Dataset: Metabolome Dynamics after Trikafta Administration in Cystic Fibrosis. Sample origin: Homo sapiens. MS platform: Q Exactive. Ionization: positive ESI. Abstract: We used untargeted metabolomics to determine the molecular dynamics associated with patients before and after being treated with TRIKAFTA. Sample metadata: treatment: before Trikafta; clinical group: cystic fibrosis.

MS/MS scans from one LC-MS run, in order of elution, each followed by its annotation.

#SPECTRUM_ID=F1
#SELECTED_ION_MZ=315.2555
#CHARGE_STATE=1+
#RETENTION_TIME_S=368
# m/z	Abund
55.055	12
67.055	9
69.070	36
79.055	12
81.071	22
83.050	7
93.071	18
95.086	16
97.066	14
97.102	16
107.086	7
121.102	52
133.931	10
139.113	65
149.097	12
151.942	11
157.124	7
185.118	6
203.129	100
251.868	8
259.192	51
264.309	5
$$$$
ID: Dibutyl sebacate, C18H34O4, [M+H]+, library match (level 2). SMILES C(CCCCC(=O)OCCCC)CCCC(=O)OCCCC. Class: Lipids and lipid-like molecules / Fatty Acyls.
Peak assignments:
55.055 C4H7+
67.055 C5H7+
69.070 C5H9+
79.055 C6H7+
81.071 C6H9+
83.050 C5H7O+
93.071 C7H9+
95.086 C7H11+
97.066 C6H9O+
97.102 C7H13+
107.086 C8H11+
121.102 C9H13+
139.113 C9H15O+
149.097 C10H13O+
157.124 C9H17O2+ from *CCCCC(=O)OCCCC
203.129 C10H19O4+
259.192 C14H27O4+ from *OC(=O)CCCCCCCCC(=O)OCCCC

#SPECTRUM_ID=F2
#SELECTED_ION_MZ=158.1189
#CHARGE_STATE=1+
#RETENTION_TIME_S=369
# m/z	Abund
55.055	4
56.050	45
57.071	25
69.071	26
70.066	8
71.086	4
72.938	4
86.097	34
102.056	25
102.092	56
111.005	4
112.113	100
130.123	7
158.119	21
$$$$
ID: Ion C8H16NO2+, likely [M+H]+ of C8H15NO2; structure open.
Peak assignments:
56.050 C3H6N+
57.071 C4H9+
69.071 C5H9+ (loss of C3H7NO2)
70.066 C4H8N+ (loss of C4H8O2)
86.097 C5H12N+ (loss of C3H4O2)
102.056 C4H8NO2+ (loss of C4H8)
102.092 C5H12NO+ (loss of C3H4O)
112.113 C7H14N+ (loss of CH2O2)
130.123 C7H16NO+ (loss of CO)
158.119 precursor

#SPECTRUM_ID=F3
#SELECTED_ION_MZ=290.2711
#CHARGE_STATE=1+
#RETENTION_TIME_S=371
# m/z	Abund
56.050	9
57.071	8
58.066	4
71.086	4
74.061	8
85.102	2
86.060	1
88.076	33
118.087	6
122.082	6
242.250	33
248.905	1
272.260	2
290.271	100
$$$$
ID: Composition C16H36NO3+; not identified further. Likely class: Organonitrogen compounds.
Peak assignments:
56.050 C3H6N+
57.071 C4H9+
58.066 C3H8N+
71.086 C5H11+
74.061 C3H8NO+
85.102 C6H13+
88.076 C4H10NO+
118.087 C5H12NO2+
122.082 C4H12NO3+
242.250 C15H32NO+ (loss of CH4O2)
272.260 C16H34NO2+ (loss of H2O)
290.271 precursor

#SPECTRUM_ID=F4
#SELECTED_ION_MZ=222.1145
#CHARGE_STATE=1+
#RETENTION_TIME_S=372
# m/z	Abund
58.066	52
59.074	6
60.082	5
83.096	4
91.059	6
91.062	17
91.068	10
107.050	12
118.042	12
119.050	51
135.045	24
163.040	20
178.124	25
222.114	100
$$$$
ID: Composition C12H16NO3+; not identified further.
Peak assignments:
58.066 C3H8N+
60.082 C3H10N+
107.050 C7H7O+
118.042 C8H6O+•
119.050 C8H7O+
135.045 C8H7O2+ (loss of C4H9NO)
163.040 C9H7O3+ (loss of C3H9N)
178.124 C11H16NO+ (loss of CO2)
222.114 precursor

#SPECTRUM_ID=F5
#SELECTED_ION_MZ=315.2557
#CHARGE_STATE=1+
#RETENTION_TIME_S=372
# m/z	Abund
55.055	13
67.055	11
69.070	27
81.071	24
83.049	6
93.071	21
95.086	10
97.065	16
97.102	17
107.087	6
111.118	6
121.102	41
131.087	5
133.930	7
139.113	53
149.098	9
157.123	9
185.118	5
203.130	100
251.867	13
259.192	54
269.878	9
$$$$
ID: Neutral formula C18H34O4 ([M+H]+); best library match Dibutyl sebacate, SMILES CCCCOC(=O)CCCCCCCCC(=O)OCCCC. Class: Lipids and lipid-like molecules / Fatty Acyls.
Peak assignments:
55.055 C4H7+
67.055 C5H7+
69.070 C5H9+
81.071 C6H9+
83.049 C5H7O+
93.071 C7H9+
95.086 C7H11+
97.065 C6H9O+
97.102 C7H13+
107.087 C8H11+
111.118 C8H15+
121.102 C9H13+
131.087 C10H11+
139.113 C9H15O+
149.098 C10H13O+
157.123 C9H17O2+ from *CCCCC(=O)OCCCC
185.118 C10H17O3+
203.130 C10H19O4+
259.192 C14H27O4+ from *OC(=O)CCCCCCCCC(=O)OCCCC

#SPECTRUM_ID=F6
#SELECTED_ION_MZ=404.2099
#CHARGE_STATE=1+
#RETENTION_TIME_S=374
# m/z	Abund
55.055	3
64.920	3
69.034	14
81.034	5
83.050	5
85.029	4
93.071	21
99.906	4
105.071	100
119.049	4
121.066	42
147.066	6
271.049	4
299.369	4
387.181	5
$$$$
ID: Ion C22H30NO6+, likely [M+NH4]+ of C22H26O6; structure open.
Ranked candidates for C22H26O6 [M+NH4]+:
Cc1ccc(C2OC3COC(c4ccc(C)cc4)OC3C(C(O)CO)O2)cc1, p=47%
Cc1ccc(C2OCC(C(O)C(O)C3COC(c4ccc(C)cc4)O3)O2)cc1, p=9%
Cc1ccccc1C1OC2COC(c3ccccc3C)OC2C(C(O)CO)O1, p=4%
Cc1ccc(C2OCC(C3OC(c4ccc(C)cc4)OC3C(O)CO)O2)cc1, p=3%
none of these, p=37%
Peak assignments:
69.034 C4H5O+
81.034 C5H5O+
83.050 C5H7O+
93.071 C7H9+
105.071 C8H9+
121.066 C8H9O+
147.066 C6H11O4+

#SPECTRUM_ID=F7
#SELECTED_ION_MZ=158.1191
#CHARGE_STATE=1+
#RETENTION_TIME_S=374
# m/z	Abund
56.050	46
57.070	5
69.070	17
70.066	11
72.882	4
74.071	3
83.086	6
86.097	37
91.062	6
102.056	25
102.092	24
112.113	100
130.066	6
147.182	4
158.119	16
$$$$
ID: Ion C8H16NO2+, likely [M+H]+ of C8H15NO2; structure open.
Ranked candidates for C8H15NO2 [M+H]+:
2-(ethenylamino)-4-methylpentanoic acid, C=CNC(CC(C)C)C(=O)O, p=13%
2-methyl-4-(2-methylpropyl)-1,3-oxazolidin-5-one, CC(C)CC1NC(C)OC1=O, p=4%
none of these, p=83%
Peak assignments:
56.050 C3H6N+
57.070 C4H9+
69.070 C5H9+ (loss of C3H7NO2)
70.066 C4H8N+ (loss of C4H8O2)
83.086 C6H11+ (loss of C2H5NO2)
86.097 C5H12N+ (loss of C3H4O2)
102.056 C4H8NO2+ (loss of C4H8)
102.092 C5H12NO+ (loss of C3H4O)
112.113 C7H14N+ (loss of CH2O2)
158.119 precursor

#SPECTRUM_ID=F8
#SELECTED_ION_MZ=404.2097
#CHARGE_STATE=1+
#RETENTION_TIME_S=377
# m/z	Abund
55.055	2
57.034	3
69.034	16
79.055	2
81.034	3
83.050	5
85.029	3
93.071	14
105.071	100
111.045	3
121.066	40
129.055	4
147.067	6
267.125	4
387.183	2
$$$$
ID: Ion C22H30NO6+, likely [M+NH4]+ of C22H26O6; structure open.
Ranked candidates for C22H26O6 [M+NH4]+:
Cc1ccc(C2OC3COC(c4ccc(C)cc4)OC3C(C(O)CO)O2)cc1, p=47%
Cc1ccc(C2OCC(C(O)C(O)C3COC(c4ccc(C)cc4)O3)O2)cc1, p=9%
Cc1ccccc1C1OC2COC(c3ccccc3C)OC2C(C(O)CO)O1, p=4%
Cc1ccc(C2OCC(C3OC(c4ccc(C)cc4)OC3C(O)CO)O2)cc1, p=3%
none of these, p=37%
Peak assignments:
69.034 C4H5O+
83.050 C5H7O+
93.071 C7H9+
105.071 C8H9+
121.066 C8H9O+
129.055 C6H9O3+
147.067 C6H11O4+

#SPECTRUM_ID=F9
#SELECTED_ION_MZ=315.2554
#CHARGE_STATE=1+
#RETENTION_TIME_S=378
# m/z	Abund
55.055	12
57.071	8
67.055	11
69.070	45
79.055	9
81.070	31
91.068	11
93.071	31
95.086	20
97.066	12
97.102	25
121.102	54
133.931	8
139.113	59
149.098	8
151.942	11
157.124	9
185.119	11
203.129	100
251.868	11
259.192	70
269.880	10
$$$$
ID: Level 2: Dibutyl sebacate | C18H34O4 | [M+H]+ | CCCCOC(=O)CCCCCCCCC(=O)OCCCC. (Lipids and lipid-like molecules > Fatty Acyls).
Peak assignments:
55.055 C4H7+
57.071 C4H9+ from *CCCC
67.055 C5H7+
69.070 C5H9+
79.055 C6H7+
81.070 C6H9+
93.071 C7H9+
95.086 C7H11+
97.066 C6H9O+
97.102 C7H13+
121.102 C9H13+
139.113 C9H15O+
149.098 C10H13O+
157.124 C9H17O2+ from *CCCCC(=O)OCCCC
185.119 C10H17O3+
203.129 C10H19O4+
259.192 C14H27O4+ from *OC(=O)CCCCCCCCC(=O)OCCCC

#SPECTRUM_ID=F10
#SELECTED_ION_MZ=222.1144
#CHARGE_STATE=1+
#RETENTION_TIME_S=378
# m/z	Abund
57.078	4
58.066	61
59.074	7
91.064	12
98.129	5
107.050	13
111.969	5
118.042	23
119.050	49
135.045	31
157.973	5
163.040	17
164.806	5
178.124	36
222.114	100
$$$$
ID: Composition C12H16NO3+; not identified further.
Peak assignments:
58.066 C3H8N+
107.050 C7H7O+
118.042 C8H6O+•
119.050 C8H7O+
135.045 C8H7O2+ (loss of C4H9NO)
163.040 C9H7O3+ (loss of C3H9N)
178.124 C11H16NO+ (loss of CO2)
222.114 precursor

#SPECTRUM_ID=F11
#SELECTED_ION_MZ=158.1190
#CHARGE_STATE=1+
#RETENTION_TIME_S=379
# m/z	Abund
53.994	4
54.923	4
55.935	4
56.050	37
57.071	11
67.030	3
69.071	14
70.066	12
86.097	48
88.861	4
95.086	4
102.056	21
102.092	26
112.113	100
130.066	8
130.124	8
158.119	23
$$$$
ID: Ion C8H16NO2+, likely [M+H]+ of C8H15NO2; structure open.
Ranked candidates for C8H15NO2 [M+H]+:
2-(ethenylamino)-4-methylpentanoic acid, C=CNC(CC(C)C)C(=O)O, p=13%
2-methyl-4-(2-methylpropyl)-1,3-oxazolidin-5-one, CC(C)CC1NC(C)OC1=O, p=4%
none of these, p=83%
Peak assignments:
56.050 C3H6N+
57.071 C4H9+
69.071 C5H9+ (loss of C3H7NO2)
70.066 C4H8N+ (loss of C4H8O2)
86.097 C5H12N+ (loss of C3H4O2)
95.086 C7H11+ (loss of CH5NO2)
102.056 C4H8NO2+ (loss of C4H8)
102.092 C5H12NO+ (loss of C3H4O)
112.113 C7H14N+ (loss of CH2O2)
130.124 C7H16NO+ (loss of CO)
158.119 precursor

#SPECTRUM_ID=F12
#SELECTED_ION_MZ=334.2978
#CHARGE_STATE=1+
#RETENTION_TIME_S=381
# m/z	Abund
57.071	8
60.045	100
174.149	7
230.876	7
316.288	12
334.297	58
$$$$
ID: Composition C18H40NO4+; not identified further.
Ranked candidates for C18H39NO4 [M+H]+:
2-(hydroxyamino)octadecane-1,3,4-triol, CCCCCCCCCCCCCCC(O)C(O)C(CO)NO, p=24%
none of these, p=76%
Peak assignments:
57.071 C4H9+
60.045 C2H6NO+
316.288 C18H38NO3+ (loss of H2O)
334.297 precursor

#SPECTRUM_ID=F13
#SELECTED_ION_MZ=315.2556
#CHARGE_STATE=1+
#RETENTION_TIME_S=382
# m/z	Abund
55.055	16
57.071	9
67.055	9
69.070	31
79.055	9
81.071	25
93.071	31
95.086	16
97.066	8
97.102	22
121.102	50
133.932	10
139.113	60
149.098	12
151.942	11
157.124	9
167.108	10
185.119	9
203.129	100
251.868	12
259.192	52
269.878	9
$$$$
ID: Putatively Dibutyl sebacate (C18H34O4, [M+H]+): O(CCCC)C(=O)CCCCCCCCC(=O)OCCCC. Class: Lipids and lipid-like molecules / Fatty Acyls.
Peak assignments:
55.055 C4H7+
57.071 C4H9+ from *CCCC
67.055 C5H7+
69.070 C5H9+
79.055 C6H7+
81.071 C6H9+
93.071 C7H9+
95.086 C7H11+
97.066 C6H9O+
97.102 C7H13+
121.102 C9H13+
139.113 C9H15O+
149.098 C10H13O+
157.124 C9H17O2+ from *CCCCC(=O)OCCCC
167.108 C10H15O2+
185.119 C10H17O3+
203.129 C10H19O4+
259.192 C14H27O4+ from *OC(=O)CCCCCCCCC(=O)OCCCC

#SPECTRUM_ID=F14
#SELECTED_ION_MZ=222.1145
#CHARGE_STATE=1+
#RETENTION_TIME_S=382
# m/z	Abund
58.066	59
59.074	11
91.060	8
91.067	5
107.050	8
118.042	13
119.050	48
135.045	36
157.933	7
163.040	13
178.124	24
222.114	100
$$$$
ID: Composition C12H16NO3+; not identified further.
Peak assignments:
58.066 C3H8N+
107.050 C7H7O+
118.042 C8H6O+•
119.050 C8H7O+
135.045 C8H7O2+ (loss of C4H9NO)
163.040 C9H7O3+ (loss of C3H9N)
178.124 C11H16NO+ (loss of CO2)
222.114 precursor

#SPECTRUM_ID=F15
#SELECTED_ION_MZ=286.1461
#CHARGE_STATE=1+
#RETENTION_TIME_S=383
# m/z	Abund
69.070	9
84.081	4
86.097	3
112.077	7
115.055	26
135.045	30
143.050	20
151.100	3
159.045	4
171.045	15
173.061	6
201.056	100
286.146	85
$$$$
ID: Putatively Piperine (C17H19NO3, [M+H]+): O=C(C=CC=Cc1ccc2c(c1)OCO2)N1CCCCC1. Class: Alkaloids and derivatives.
Peak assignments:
69.070 C5H9+
84.081 C5H10N+ tetrahydropyridinium (piperidine type)
86.097 C5H12N+ from *N1CCCCC1
112.077 C6H10NO+ from *C(=O)N1CCCCC1
115.055 C9H7+
135.045 C8H7O2+
143.050 C10H7O+
159.045 C10H7O2+
171.045 C11H7O2+
173.061 C11H9O2+ from *C=CC=Cc1ccc2c(c1)OCO2
201.056 C12H9O3+ from *C(=O)C=CC=Cc1ccc2c(c1)OCO2
286.146 precursor

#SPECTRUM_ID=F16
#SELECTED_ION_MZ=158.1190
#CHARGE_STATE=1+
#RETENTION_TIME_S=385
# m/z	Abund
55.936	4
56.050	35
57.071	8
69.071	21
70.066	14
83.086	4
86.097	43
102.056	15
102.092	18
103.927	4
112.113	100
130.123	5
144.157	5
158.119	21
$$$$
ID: Ion C8H16NO2+, likely [M+H]+ of C8H15NO2; structure open.
Ranked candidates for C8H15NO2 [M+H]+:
2-(ethenylamino)-4-methylpentanoic acid, C=CNC(CC(C)C)C(=O)O, p=13%
2-methyl-4-(2-methylpropyl)-1,3-oxazolidin-5-one, CC(C)CC1NC(C)OC1=O, p=4%
none of these, p=83%
Peak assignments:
56.050 C3H6N+
57.071 C4H9+
69.071 C5H9+ (loss of C3H7NO2)
70.066 C4H8N+ (loss of C4H8O2)
86.097 C5H12N+ (loss of C3H4O2)
102.056 C4H8NO2+ (loss of C4H8)
102.092 C5H12NO+ (loss of C3H4O)
112.113 C7H14N+ (loss of CH2O2)
130.123 C7H16NO+ (loss of CO)
158.119 precursor

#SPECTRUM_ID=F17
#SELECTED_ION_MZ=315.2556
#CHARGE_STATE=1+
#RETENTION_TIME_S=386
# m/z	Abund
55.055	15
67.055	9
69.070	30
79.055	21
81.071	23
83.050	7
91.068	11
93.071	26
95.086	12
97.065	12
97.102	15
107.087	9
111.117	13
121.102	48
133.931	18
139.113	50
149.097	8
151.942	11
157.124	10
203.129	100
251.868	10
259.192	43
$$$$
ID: Neutral formula C18H34O4 ([M+H]+); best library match Dibutyl sebacate, SMILES C(CC)COC(=O)CCCCCCCCC(=O)OCCCC. Belongs to Lipids and lipid-like molecules > Fatty Acyls.
Peak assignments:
55.055 C4H7+
67.055 C5H7+
69.070 C5H9+
79.055 C6H7+
81.071 C6H9+
83.050 C5H7O+
93.071 C7H9+
95.086 C7H11+
97.065 C6H9O+
97.102 C7H13+
107.087 C8H11+
111.117 C8H15+
121.102 C9H13+
139.113 C9H15O+
149.097 C10H13O+
157.124 C9H17O2+ from *CCCCC(=O)OCCCC
203.129 C10H19O4+
259.192 C14H27O4+ from *OC(=O)CCCCCCCCC(=O)OCCCC

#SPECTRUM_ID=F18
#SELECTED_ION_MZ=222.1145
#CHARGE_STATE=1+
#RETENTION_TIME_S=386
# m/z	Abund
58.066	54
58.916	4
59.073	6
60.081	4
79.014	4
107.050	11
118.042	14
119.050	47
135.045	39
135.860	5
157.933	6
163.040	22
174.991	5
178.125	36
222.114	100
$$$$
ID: Composition C12H16NO3+; not identified further.
Peak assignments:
58.066 C3H8N+
60.081 C3H10N+
107.050 C7H7O+
118.042 C8H6O+•
119.050 C8H7O+
135.045 C8H7O2+ (loss of C4H9NO)
163.040 C9H7O3+ (loss of C3H9N)
178.125 C11H16NO+ (loss of CO2)
222.114 precursor

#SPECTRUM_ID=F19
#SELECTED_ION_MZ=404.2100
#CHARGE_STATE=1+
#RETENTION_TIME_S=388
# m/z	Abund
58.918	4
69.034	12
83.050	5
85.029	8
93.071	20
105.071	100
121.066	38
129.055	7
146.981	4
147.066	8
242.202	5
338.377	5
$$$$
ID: Ion C22H30NO6+, likely [M+NH4]+ of C22H26O6; structure open.
Ranked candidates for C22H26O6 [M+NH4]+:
Cc1ccc(C2OC3COC(c4ccc(C)cc4)OC3C(C(O)CO)O2)cc1, p=47%
Cc1ccc(C2OCC(C(O)C(O)C3COC(c4ccc(C)cc4)O3)O2)cc1, p=9%
Cc1ccccc1C1OC2COC(c3ccccc3C)OC2C(C(O)CO)O1, p=4%
Cc1ccc(C2OCC(C3OC(c4ccc(C)cc4)OC3C(O)CO)O2)cc1, p=3%
none of these, p=37%
Peak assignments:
69.034 C4H5O+
83.050 C5H7O+
85.029 C4H5O2+
93.071 C7H9+
105.071 C8H9+
121.066 C8H9O+
129.055 C6H9O3+
147.066 C6H11O4+

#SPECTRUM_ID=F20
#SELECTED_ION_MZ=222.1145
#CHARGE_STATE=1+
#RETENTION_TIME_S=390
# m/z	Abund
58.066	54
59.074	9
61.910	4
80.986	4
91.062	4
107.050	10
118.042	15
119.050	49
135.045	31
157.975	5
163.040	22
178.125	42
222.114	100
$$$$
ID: Composition C12H16NO3+; not identified further.
Peak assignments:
58.066 C3H8N+
107.050 C7H7O+
118.042 C8H6O+•
119.050 C8H7O+
135.045 C8H7O2+ (loss of C4H9NO)
163.040 C9H7O3+ (loss of C3H9N)
178.125 C11H16NO+ (loss of CO2)
222.114 precursor

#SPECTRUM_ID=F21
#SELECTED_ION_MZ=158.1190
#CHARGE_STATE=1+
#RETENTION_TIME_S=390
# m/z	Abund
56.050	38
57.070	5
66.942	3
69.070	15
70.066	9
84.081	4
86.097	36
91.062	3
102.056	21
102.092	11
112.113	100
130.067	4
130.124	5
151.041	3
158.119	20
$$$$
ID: Ion C8H16NO2+, likely [M+H]+ of C8H15NO2; structure open.
Ranked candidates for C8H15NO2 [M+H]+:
2-(ethenylamino)-4-methylpentanoic acid, C=CNC(CC(C)C)C(=O)O, p=13%
2-methyl-4-(2-methylpropyl)-1,3-oxazolidin-5-one, CC(C)CC1NC(C)OC1=O, p=4%
none of these, p=83%
Peak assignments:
56.050 C3H6N+
57.070 C4H9+
69.070 C5H9+ (loss of C3H7NO2)
70.066 C4H8N+ (loss of C4H8O2)
86.097 C5H12N+ (loss of C3H4O2)
102.056 C4H8NO2+ (loss of C4H8)
102.092 C5H12NO+ (loss of C3H4O)
112.113 C7H14N+ (loss of CH2O2)
130.124 C7H16NO+ (loss of CO)
158.119 precursor

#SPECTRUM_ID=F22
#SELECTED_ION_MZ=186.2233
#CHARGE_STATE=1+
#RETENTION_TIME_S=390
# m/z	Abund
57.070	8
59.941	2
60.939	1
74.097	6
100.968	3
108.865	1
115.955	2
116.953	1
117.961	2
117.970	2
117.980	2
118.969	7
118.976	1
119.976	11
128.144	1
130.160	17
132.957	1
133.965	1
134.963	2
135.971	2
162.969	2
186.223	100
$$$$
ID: Composition C12H28N+; not identified further. Likely class: Organonitrogen compounds.
Peak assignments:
57.070 C4H9+
74.097 C4H12N+
128.144 C8H18N+ (loss of C4H10)
130.160 C8H20N+ (loss of C4H8)
186.223 precursor

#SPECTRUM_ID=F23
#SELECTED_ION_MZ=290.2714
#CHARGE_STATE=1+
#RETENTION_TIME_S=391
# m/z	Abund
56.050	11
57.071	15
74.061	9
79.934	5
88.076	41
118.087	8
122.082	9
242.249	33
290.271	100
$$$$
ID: Composition C16H36NO3+; not identified further. Likely class: Organonitrogen compounds.
Peak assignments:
56.050 C3H6N+
57.071 C4H9+
74.061 C3H8NO+
88.076 C4H10NO+
118.087 C5H12NO2+
122.082 C4H12NO3+
242.249 C15H32NO+ (loss of CH4O2)
290.271 precursor

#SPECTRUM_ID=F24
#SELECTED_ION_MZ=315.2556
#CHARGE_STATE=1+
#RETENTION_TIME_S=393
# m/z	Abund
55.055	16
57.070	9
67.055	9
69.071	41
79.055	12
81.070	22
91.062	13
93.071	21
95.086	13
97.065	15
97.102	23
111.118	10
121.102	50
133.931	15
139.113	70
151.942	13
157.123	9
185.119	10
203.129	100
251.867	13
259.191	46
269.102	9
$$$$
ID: [M+H]+, C18H34O4, CCCCOC(=O)CCCCCCCCC(=O)OCCCC, Dibutyl sebacate [level 2]. (Fatty Acyls).
Peak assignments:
55.055 C4H7+
57.070 C4H9+ from *CCCC
67.055 C5H7+
69.071 C5H9+
79.055 C6H7+
81.070 C6H9+
93.071 C7H9+
95.086 C7H11+
97.065 C6H9O+
97.102 C7H13+
111.118 C8H15+
121.102 C9H13+
139.113 C9H15O+
157.123 C9H17O2+ from *CCCCC(=O)OCCCC
185.119 C10H17O3+
203.129 C10H19O4+
259.191 C14H27O4+ from *OC(=O)CCCCCCCCC(=O)OCCCC

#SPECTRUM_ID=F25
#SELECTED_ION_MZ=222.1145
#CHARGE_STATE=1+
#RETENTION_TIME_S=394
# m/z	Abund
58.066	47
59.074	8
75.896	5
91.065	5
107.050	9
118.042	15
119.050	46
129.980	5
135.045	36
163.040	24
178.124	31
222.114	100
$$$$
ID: Composition C12H16NO3+; not identified further.
Peak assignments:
58.066 C3H8N+
107.050 C7H7O+
118.042 C8H6O+•
119.050 C8H7O+
135.045 C8H7O2+ (loss of C4H9NO)
163.040 C9H7O3+ (loss of C3H9N)
178.124 C11H16NO+ (loss of CO2)
222.114 precursor
